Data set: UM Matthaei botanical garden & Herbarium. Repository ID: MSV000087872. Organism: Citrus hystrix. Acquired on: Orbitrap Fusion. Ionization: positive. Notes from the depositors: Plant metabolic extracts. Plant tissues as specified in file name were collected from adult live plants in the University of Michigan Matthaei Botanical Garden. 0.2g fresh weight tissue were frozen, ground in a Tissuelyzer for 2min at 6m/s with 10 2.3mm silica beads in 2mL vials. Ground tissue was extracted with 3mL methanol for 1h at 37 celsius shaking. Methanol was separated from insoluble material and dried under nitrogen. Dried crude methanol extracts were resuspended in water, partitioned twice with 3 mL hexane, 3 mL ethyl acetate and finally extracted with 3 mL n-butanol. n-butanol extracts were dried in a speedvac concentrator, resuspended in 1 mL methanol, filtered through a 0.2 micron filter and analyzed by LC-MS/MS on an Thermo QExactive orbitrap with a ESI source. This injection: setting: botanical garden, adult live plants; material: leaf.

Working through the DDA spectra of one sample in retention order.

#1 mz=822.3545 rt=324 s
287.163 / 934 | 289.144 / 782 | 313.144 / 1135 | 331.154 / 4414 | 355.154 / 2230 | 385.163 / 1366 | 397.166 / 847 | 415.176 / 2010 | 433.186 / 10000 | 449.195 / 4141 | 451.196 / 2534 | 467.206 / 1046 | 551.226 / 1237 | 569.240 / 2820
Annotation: No confident match or formula.

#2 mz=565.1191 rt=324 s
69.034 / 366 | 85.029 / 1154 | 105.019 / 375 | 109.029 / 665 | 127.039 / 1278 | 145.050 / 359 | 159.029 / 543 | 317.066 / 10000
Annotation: Isorhamnetin 3-(6''-malonylglucoside), COc1cc(-c2oc3cc(O)cc(O)c3c(=O)c2OC2OC(COC(=O)CC(=O)O)C(O)C(O)C2O)ccc1O or a close isomer (C25H24O15, [M+H]+). Likely class: Flavonoids. Estimated probability 0.92.
Candidates for C25H24O15 [M+H]+, with the chance of each: Isorhamnetin 3-(6''-malonylglucoside), COc1cc(-c2oc3cc(O)cc(O)c3c(=O)c2OC2OC(COC(=O)CC(=O)O)C(O)C(O)C2O)ccc1O 49% | none of these 51%
Annotated peaks: 317.066 C16H13O7+ | 159.029 C6H7O5+ | 127.039 C6H7O3+ | 109.029 C6H5O2+ | 85.029 C4H5O2+

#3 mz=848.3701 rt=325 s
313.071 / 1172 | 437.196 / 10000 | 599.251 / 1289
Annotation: No confident match or formula.
